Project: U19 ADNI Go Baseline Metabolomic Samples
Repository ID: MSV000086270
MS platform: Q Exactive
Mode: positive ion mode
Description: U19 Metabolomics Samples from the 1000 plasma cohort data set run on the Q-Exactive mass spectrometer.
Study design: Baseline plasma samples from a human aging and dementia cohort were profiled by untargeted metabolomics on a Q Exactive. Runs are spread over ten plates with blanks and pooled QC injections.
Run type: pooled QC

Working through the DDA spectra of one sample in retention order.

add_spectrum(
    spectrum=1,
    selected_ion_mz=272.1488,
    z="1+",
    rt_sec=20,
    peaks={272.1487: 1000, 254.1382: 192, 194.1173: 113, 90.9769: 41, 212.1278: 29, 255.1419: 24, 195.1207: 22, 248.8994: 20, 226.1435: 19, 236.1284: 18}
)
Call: Ion C13H22NO5+, likely [M+H]+ of C13H21NO5; structure open. (p = 0.93).
Fragment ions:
- 272.1487: C13H22NO5+ (precursor)
- 254.1382: C13H20NO4+
- 236.1284: C13H18NO3+
- 226.1435: C12H20NO3+
- 212.1278: C11H18NO3+
- 194.1173: C11H16NO2+

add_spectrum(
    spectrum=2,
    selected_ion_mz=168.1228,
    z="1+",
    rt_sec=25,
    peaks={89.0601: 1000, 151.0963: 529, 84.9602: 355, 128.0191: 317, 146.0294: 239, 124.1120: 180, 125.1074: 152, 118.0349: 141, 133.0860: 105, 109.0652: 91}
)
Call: Ion C6H18NO4+, likely [M+NH4]+ of C6H14O4; structure open. (p = 0.98).
Fragment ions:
- 151.0963: C6H15O4+
- 133.0860: C6H13O3+
- 89.0601: C4H9O2+
Candidates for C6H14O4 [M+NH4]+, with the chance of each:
- 42% Triethylene glycol, OCCOCCOCCO
- 58% something else

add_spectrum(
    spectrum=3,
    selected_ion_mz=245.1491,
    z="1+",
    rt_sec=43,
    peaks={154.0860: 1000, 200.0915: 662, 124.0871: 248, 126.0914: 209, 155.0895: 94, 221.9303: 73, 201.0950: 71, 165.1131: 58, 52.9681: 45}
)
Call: The ion is C11H21N2O4+. (p = 0.99).
Fragment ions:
- 200.0915: C9H14NO4+
- 165.1131: C7H17O4+
- 154.0860: C8H12NO2+
- 126.0914: C7H12NO+

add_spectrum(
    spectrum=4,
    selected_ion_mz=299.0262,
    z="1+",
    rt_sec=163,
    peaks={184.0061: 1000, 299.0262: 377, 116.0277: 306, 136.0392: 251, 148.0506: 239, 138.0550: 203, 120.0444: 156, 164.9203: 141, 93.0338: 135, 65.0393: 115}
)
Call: Ion C10H11N4O3S2+, likely [M+H]+ of C10H10N4O3S2; structure open. (p = 0.98).
Fragment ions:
- 299.0262: C10H11N4O3S2+ (precursor)
- 184.0061: C7H6NO3S+
- 148.0506: C7H6N3O+
- 138.0550: C7H8NO2+
- 136.0392: C7H6NO2+
- 120.0444: C7H6NO+
- 116.0277: C3H6N3S+
- 93.0338: C6H5O+
- 65.0393: C5H5+
Candidates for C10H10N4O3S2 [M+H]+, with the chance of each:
- 22% Cc1nnc(NS(=O)(=O)c2ccc(NC=O)cc2)s1 (in silico)
- 78% something else

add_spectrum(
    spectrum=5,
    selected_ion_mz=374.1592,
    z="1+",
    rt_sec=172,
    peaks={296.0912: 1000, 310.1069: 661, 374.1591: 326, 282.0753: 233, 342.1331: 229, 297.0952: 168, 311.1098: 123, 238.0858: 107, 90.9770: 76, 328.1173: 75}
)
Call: Ion C20H24NO6+, likely [M+H]+ of C20H23NO6; structure open. (p = 0.95).
Fragment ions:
- 374.1591: C20H24NO6+ (precursor)
- 342.1331: C19H20NO5+
- 328.1173: C18H18NO5+
- 310.1069: C18H16NO4+
- 296.0912: C17H14NO4+
- 238.0858: C15H12NO2+

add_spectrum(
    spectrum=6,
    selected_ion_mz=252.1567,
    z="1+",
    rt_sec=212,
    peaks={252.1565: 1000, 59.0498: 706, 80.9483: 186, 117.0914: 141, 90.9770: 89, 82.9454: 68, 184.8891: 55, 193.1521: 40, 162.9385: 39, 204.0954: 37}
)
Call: Ion C12H23NNaO3+, likely [M+Na]+ of C12H23NO3; structure open. Another ion of the same compound would help confirm this. (p = 0.92).
Fragment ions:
- 252.1565: C12H23NNaO3+ (precursor)
- 117.0914: C6H13O2+
- 59.0498: C3H7O+

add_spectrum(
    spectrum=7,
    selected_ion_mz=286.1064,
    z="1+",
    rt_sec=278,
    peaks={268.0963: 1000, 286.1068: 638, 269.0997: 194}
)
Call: The ion is C16H16NO4+. (p = 0.98).
Fragment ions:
- 286.1068: C16H16NO4+ (precursor)
- 268.0963: C16H14NO3+
